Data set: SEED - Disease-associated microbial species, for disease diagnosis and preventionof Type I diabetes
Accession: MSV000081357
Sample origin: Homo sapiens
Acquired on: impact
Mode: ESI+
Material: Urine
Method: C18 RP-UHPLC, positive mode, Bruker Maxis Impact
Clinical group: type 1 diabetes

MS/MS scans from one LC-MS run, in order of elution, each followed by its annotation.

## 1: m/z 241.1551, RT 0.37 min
70.0662 9 C4H8N+
84.0821 45
98.0975 16 C6H12N+
100.1123 6 C6H14N+
114.0601 10
116.0720 11
123.0449 6 C7H7O2+
126.0558 7 C6H8NO2+
126.0919 8 C7H12NO+
128.1072 51 C7H14NO+
132.0646 8
136.0763 13 C8H10NO+
144.1016 15 C7H14NO2+ (loss of C5H7NO)
158.0820 7 C7H12NO3+ (loss of C5H9N)
165.0640 11
168.1026 19 C9H14NO2+ (loss of C3H7NO)
179.0812 7 C9H11N2O2+ (loss of C3H10O)
183.0504 10
196.0976 101 C10H14NO3+ (loss of C2H7N)
197.0988 10
213.1593 11 C11H21N2O2+ (loss of CO)
241.1549 999 C12H21N2O3+ precursor
Best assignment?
Composition C12H21N2O3+; not identified further. Confidence 0.95.

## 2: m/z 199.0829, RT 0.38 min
84.0329 11
84.0569 23
85.0651 22
111.0430 93
112.0476 10
114.0665 42 C4H8N3O+ (loss of C3H3NO2)
124.0514 10
137.0455 17
139.0380 155 C5H5N3O2+•
155.0569 44 C5H7N4O2+ (loss of C2H4O)
156.0646 999 C5H8N4O2+•
157.0680 45
171.0881 209 C6H11N4O2+ (loss of CO)
172.0905 12
What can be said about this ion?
Likely formula C7H10N4O3 ([M+H]+, ion C7H11N4O3+). Confidence 0.99.
Chance of each structure for C7H10N4O3 [M+H]+: 6% CN(C=O)c1c(N)[nH]c(=O)n(C)c1=O; 4% CNc1[nH]c(=O)[nH]c(=O)c1N(C)C=O; 4% 6-Amino-5-(N-methylformylamino)-1-methyluracil, CN(C=O)c1c(N)n(C)c(=O)[nH]c1=O; 86% not listed

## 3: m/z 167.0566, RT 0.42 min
67.0312 18
69.0463 28
84.9610 12
91.0553 22
93.0717 14
94.0405 17
95.0246 18
95.0503 11
96.0564 66 C4H6N3+ (loss of C2HNO2)
97.0405 16
103.0548 125
104.0571 14
105.0457 30
109.0286 13
110.0351 30
120.0809 147
121.0525 14
121.0833 16
122.0348 13
124.0509 999 C5H6N3O+ (loss of HNCO)
125.0525 42
135.0303 22
142.0602 44
148.0398 11
149.0459 118 C6H5N4O+ (loss of H2O)
150.0301 170 C6H4N3O2+ (loss of NH3)
153.0409 13
167.0566 300 C6H7N4O2+ precursor
Best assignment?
Likely formula C6H6N4O2 ([M+H]+, ion C6H7N4O2+). Likely class: Imidazopyrimidines. Confidence 0.98.
Chance of each structure for C6H6N4O2 [M+H]+: 48% 7-methylxanthine, Cn1cnc2nc(O)nc(O)c21; 7% 3-Methylxanthine, Cn1c(=O)[nH]c(=O)c2[nH]cnc21; 4% 9-Methylxanthine, Cn1cnc2c(=O)[nH]c(=O)[nH]c21; 41% not listed

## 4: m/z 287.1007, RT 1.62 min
84.0462 95
91.0551 355 C7H7+ benzyl/tropylium
92.0578 101
105.0344 49 C7H5O+
116.0029 64
123.0520 146
124.0376 60 C4H7NNaO2+
130.0514 158 C6H7N2Na+•
131.0531 54
142.0165 157
151.0480 304 C5H8N2NaO2+
152.0307 129
159.0432 77
160.0282 148
169.0575 267
185.0253 46
199.0337 45
207.0521 46 C10H9NO4+•
210.0448 80
221.0463 69
236.0561 78
237.0616 58
242.0792 132 C12H13NNaO3+ (loss of CH3NO)
259.0755 65
270.0742 171 C13H13NNaO4+ (loss of NH3)
277.0860 85
278.0872 58
287.1004 999 C13H16N2NaO4+ precursor
What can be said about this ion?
[M+Na]+ of C13H16N2O4: Phenylacetylglutamine, NC(=O)CCC(NC(=O)Cc1ccccc1)C(=O)O. Likely class: Carboxylic acids and derivatives. Confidence 0.92.
Chance of each structure for C13H16N2O4 [M+Na]+: 92% Phenylacetylglutamine, NC(=O)CCC(NC(=O)Cc1ccccc1)C(=O)O; 8% not listed

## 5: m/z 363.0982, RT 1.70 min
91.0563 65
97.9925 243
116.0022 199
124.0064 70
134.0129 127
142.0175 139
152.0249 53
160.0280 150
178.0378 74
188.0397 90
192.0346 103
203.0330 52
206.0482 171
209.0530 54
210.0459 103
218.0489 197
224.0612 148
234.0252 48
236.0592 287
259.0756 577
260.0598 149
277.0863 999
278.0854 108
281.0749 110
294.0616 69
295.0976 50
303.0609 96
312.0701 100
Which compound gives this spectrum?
Unassigned.

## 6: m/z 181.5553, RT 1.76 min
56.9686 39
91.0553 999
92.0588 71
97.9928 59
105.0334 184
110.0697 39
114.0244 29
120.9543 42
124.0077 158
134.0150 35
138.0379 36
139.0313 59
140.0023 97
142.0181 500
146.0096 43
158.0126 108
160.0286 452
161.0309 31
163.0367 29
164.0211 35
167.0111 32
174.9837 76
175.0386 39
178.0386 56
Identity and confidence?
Not annotated.

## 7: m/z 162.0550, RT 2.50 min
84.9612 71
89.0392 305 C7H5+ (loss of C2H3NO2)
90.0396 36
91.0534 35
115.0538 33
116.0500 999 C8H6N+ (loss of CH2O2)
117.0542 49
118.0643 48
121.0192 33
139.0293 101
142.9854 50
143.0448 41
144.0441 874 C9H6NO+ (loss of H2O)
145.0452 49
154.0394 49
162.0547 802 C9H8NO2+ precursor
What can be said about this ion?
Likely formula C9H7NO2 ([M+H]+, ion C9H8NO2+). Likely class: Quinolines and derivatives. Confidence 0.97.

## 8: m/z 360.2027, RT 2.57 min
79.0547 24
85.0294 55 C4H5O2+
86.0970 21
93.0698 60 C7H9+
95.0499 76 C6H7O+
97.0657 143 C6H9O+
103.0385 45 C4H7O3+
109.0638 24
111.0797 53 C7H11O+
116.0707 24
117.0702 26
121.0654 96 C8H9O+
135.0813 67 C9H11O+
139.0752 999 C8H11O2+
140.0788 74
144.1033 109
157.0862 164 C8H13O3+
163.0772 72
181.0867 30
199.0969 44 C10H15O4+
239.0919 299
240.0925 30
265.1075 154 C14H17O5+ (loss of C3H13NO2)
266.1124 27
283.1180 63 C14H19O6+ (loss of C3H11NO)
301.0743 51
305.1600 32
360.2028 423 C17H30NO7+ precursor
Which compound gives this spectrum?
Composition C17H30NO7+; not identified further. Likely class: Fatty Acyls. Confidence 0.97.

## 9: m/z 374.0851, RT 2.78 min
99.0450 45 C5H7O2+
117.0540 13
130.0655 16
131.0672 14
137.0665 14
149.0580 38
163.0795 15
172.0873 142
179.1177 13
190.0947 15
197.1267 31
197.1653 15
198.0563 59 C12H8NO2+
200.0831 59
209.0466 15
213.0653 12
216.0760 92
217.0802 12
227.0462 12
228.1169 12
231.0555 23
243.0880 999 C11H15O6+
244.0886 43
273.0579 21
291.0804 12
354.8844 11
359.1356 69
What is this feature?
Likely formula C16H17NO8 ([M+Na]+, ion C16H17NNaO8+). Another ion of the same compound would help confirm this. Confidence 0.92.

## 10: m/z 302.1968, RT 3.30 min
79.0554 75 C6H7+
85.0300 316
91.0542 172 C7H7+
95.0506 75
99.0808 98 C6H11O+
105.0707 369 C8H9+
107.0497 117 C7H7O+
117.0704 178 C9H9+
119.0860 749 C9H11+
120.0889 60
128.0637 82
129.0707 182 C10H9+
131.0855 60 C10H11+
132.1021 115 C6H14NO2+
133.1010 377 C10H13+
143.0847 281
144.1012 152
145.0648 74 C10H9O+
145.1015 71 C11H13+
147.0802 620 C10H11O+
161.0964 999 C11H13O+
162.1019 88
165.0915 122 C10H13O2+
171.0788 110
179.1064 121
189.0906 366 C12H13O2+
207.1025 105 C12H15O3+ (loss of C3H13NO2)
302.1980 456 C15H28NO5+ precursor
Annotation?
Composition C15H28NO5+; not identified further. Confidence 0.99.

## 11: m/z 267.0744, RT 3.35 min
84.9619 141
91.0561 27
98.9869 129
102.9714 35
115.0538 71 C9H7+
116.9973 156
130.0514 36
131.0525 32
135.0073 86
142.0646 124 C10H8N+
143.0681 27
144.9922 277
151.0765 40 C9H11O2+
153.0204 37
163.0024 266
165.0244 27
170.0602 999 C11H8NO+ (loss of C2H4NNaO2)
171.0636 87
179.0415 37
181.0126 122
197.0493 51
199.0653 68
207.0367 28
215.0205 43
215.0578 71
217.0871 31
229.0454 28
243.0521 36
Which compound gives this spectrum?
Likely formula C13H12N2O3 ([M+Na]+, ion C13H12N2NaO3+). Likely class: Carboxylic acids and derivatives. Confidence 0.91.
Chance of each structure for C13H12N2O3 [M+Na]+: 49% Indolyl-3-acryloylglycine, O=C(O)CNC(=O)C=Cc1c[nH]c2ccccc12; 18% 2-[3-(1H-indol-2-yl)prop-2-enoylamino]acetic acid, O=C(O)CNC(=O)C=Cc1cc2ccccc2[nH]1; 33% not listed

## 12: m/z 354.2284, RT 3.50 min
85.0295 537 C4H5O2+
91.0537 132 C7H7+
97.9917 155
105.0704 353 C8H9+
116.0018 147
119.0852 88 C9H11+
131.0859 162 C10H11+
133.1015 999 C10H13+
134.0127 63
134.1064 122
135.0443 167 C8H7O2+
135.0813 84 C9H11O+
144.1013 268 C7H14NO2+
145.1037 91
147.0794 69
147.1164 172 C11H15+
157.0498 82 C7H9O4+
175.1119 171 C12H15O+
224.0972 98
242.1061 256
260.1161 167
265.1241 62
283.1335 260
284.1148 91
285.1672 79
293.1434 179
336.2189 177 C19H30NO4+ (loss of H2O)
354.2287 661 C19H32NO5+ precursor
Annotation?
CAR 12:3;O, C19H31NO5, [M+H]+; acylcarnitine by its class-specific fragments. The places of the oxygens and of any double bond are not determined.

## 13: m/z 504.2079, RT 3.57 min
127.0755 19
141.0181 26
151.0755 22
153.0550 67 C8H9O3+
154.0609 18
169.0881 19
185.0819 33
197.0810 999 C10H13O4+
198.0846 112
199.0867 15
205.0732 14
207.0978 20
223.0871 13
261.1127 40 C15H17O4+
269.1074 41
271.1165 16
287.1176 179
293.1386 130 C16H21O5+
294.1431 29
305.1285 106
329.1262 17
333.1315 84
357.1216 16
367.1066 20
385.1197 20
445.1398 52
446.1453 17
463.1512 35
What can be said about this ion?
Likely formula C22H30O12 ([M+NH4]+, ion C22H34NO12+). Confidence 0.94.

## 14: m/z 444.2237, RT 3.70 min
85.0301 18
113.0227 14
123.0793 11
127.0754 37
130.0643 12
137.0608 15
141.0175 22
145.0995 11
151.0753 999 C9H11O2+
152.0788 125
153.0813 18
175.0745 57
191.1069 20
203.1056 24
205.1239 15
216.0758 10
217.0855 23
229.1250 40
247.0982 21
247.1323 147 C15H19O3+
248.1357 28
249.1262 11
257.0988 11
265.1451 41 C15H21O4+
291.0824 10
301.0916 19
330.1480 13
441.2785 12
What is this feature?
Likely formula C21H30O9 ([M+NH4]+, ion C21H34NO9+). Confidence 0.97.
Chance of each structure for C21H30O9 [M+NH4]+: 37% gamma-CEHC Glc, Cc1c(OC2OC(CO)C(O)C(O)C2O)cc2c(c1C)OC(C)(CCC(=O)O)CC2; 63% not listed

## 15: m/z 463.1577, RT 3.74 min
141.0184 13
151.0751 288 C9H11O2+
152.0793 86
153.0808 27
162.9989 19
181.0090 20
199.0205 99
229.1248 16
240.0658 13
247.1334 28
248.1361 11
285.1079 27
286.1185 19
287.1255 999 C15H20NaO4+
288.1283 164
289.1311 24
303.0907 21
305.1323 30
321.1008 75
323.1340 14
339.1110 90
340.1215 11
363.1067 11
463.1578 728 C21H28NaO10+ precursor
Which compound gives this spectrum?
Likely formula C21H28O10 ([M+Na]+, ion C21H28NaO10+). Likely class: Organooxygen compounds. Another ion of the same compound would help confirm this. Confidence 0.93.

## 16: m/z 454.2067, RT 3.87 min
86.0969 136 C5H12N+
141.0164 12
149.0597 33
151.0754 186 C9H11O2+
165.0904 25
168.1365 29
193.0856 23
247.1314 33
260.1623 21
276.1592 12
277.1415 12
278.1752 999 C16H24NO3+
279.1801 206
280.1783 20
349.0295 13
367.0390 18
385.0486 86
386.0533 13
Which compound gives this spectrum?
Likely formula C22H31NO9 ([M+H]+, ion C22H32NO9+). Likely class: Organooxygen compounds. Confidence 0.97.
Chance of each structure for C22H31NO9 [M+H]+: 12% O=C(O)C1OC(Oc2cc(CCCCC(=O)N3CCCCC3)ccc2O)C(O)C(O)C1O (in silico); 10% O=C(O)C1OC(Oc2ccc(CCCCC(=O)N3CCCCC3)cc2O)C(O)C(O)C1O (in silico); 78% not listed

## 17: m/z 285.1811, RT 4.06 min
84.0440 229 C4H6NO+
105.0703 88 C8H9+
107.0854 71 C8H11+
129.0653 104 C5H9N2O2+
130.0503 999 C5H8NO3+
131.0556 53
131.0860 60 C10H11+
139.1128 177 C9H15O+
147.0752 186
163.1128 49 C11H15O+
165.0550 49
231.0917 52
Annotation?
Composition C14H25N2O4+; not identified further. Likely class: Carboxylic acids and derivatives. Confidence 1.00.

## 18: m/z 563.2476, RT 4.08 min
141.0196 12
181.0104 33
199.0210 287 C6H8NaO6+
211.0960 12
217.0319 17
287.2010 12
295.2049 20
313.2145 28
329.2086 12
330.2121 17
331.2245 26
347.2245 18
348.2297 14
349.2297 21
362.1334 15
384.2085 22
386.2903 49
387.2156 999 C21H32NaO5+
387.2941 19
388.1418 12
388.2188 262
389.2293 97 C21H34NaO5+
390.2306 11
405.2252 131 C21H34NaO6+
406.2318 21
560.2971 11
561.3372 19
563.2497 320 C27H40NaO11+ precursor
What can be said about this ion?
Likely formula C27H40O11 ([M+Na]+, ion C27H40NaO11+). Confidence 0.96.
Chance of each structure for C27H40O11 [M+Na]+: 16% Tetrahydroaldosterone-3-glucuronide, CC12CCC(OC3OC(C(=O)O)C(O)C(O)C3O)CC1CCC1C2C2CC3(C(O)O2)C(C(=O)CO)CCC13; 12% CC12CCC(O)CC1CCC1C2C(=O)CC2(C)C1CCC2(O)C(=O)COC1OC(C(=O)O)C(O)C(O)C1O; 72% not listed

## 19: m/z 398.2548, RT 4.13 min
85.0287 482 C4H5O2+
91.0566 58
93.0703 117 C7H9+
97.0661 80
105.0702 62 C8H9+
117.0705 94 C9H9+
119.0862 59 C9H11+
121.0655 99 C8H9O+
131.0852 188 C10H11+
135.0818 89
141.0708 81 C11H9+
144.1022 186 C7H14NO2+
145.1008 65 C11H13+
149.0939 67
149.1304 57
157.0992 67
159.0839 56
159.1167 69 C12H15+
173.1335 303 C13H17+
175.1150 55
183.1179 97 C14H15+
191.1426 175 C13H19O+
201.1293 318
219.1360 154
295.1239 57
337.1069 116
396.2375 61
398.2549 999 C21H36NO6+ precursor
What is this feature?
Fragments are those of a acylcarnitine. Mass fits CAR 14:3;O2, C21H35NO6, as [M+H]+.

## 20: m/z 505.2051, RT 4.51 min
85.0302 90
121.1017 25
151.0734 60 C7H12NaO2+
162.1132 165
163.1142 103
191.1020 20
199.0232 84 C8H7O6+
203.1429 21
205.0172 22
233.0076 23
269.1791 36
287.1333 33
289.1768 27
303.1367 21
305.1467 22
309.1363 20
319.1418 26
327.1475 38
328.2473 20
329.1326 64
329.1729 999 C18H26NaO4+
330.1792 148
365.1822 36
371.1843 24
379.1569 21
428.8483 57
503.2905 46
505.2071 363 C24H34NaO10+ precursor
What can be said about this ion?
Composition C24H34NaO10+; not identified further. Confidence 0.91.

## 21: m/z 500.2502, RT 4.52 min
85.0287 52 C4H5O2+
103.0390 42 C4H7O3+
113.0234 38
123.1155 26
131.0344 28
141.0182 91 C6H5O4+
151.0753 999 C9H11O2+
151.1137 26
152.0798 106
159.0283 37
162.1122 505 C7H16NO3+
163.0763 78 C10H11O2+
163.1137 33
169.1212 24
175.0752 80 C11H11O2+
191.1066 180 C12H15O2+
192.1112 26
205.1226 23
271.1723 38
289.1795 261 C18H25O3+
290.1840 60
291.0896 24
297.1366 24
307.1924 23
323.1704 27
323.2213 23
329.1731 86
442.1900 41
Annotation?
Composition C24H38NO10+; not identified further. Confidence 0.99.

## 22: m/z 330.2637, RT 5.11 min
71.0854 58 C5H11+
85.0299 483
99.0441 135 C5H7O2+
105.0336 205 C7H5O+
149.0597 999 C9H9O2+
188.0683 62
233.0716 53
271.1914 67 C15H27O4+ (loss of C3H9N)
Best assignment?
Composition C18H36NO4+; not identified further. Likely class: Fatty Acyls. Confidence 0.98.

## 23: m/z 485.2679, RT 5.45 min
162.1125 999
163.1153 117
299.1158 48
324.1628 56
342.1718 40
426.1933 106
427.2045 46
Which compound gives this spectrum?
Not annotated.

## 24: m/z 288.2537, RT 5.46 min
70.0664 100
88.0756 288 C4H10NO+
89.0813 51
95.0865 41 C7H11+
98.9817 34
106.0861 155 C4H12NO2+
109.0983 35
209.1207 96
227.2005 999 C14H27O2+ (loss of C2H7NO)
228.2047 102
What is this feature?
Tentative: Lauryl diethanolamide (C16H33NO3, [M+H]+), CCCCCCCCCCCC(=O)N(CCO)CCO, or a close isomer. Chain isomers are possible. (Lipids and lipid-like molecules > Fatty Acyls)
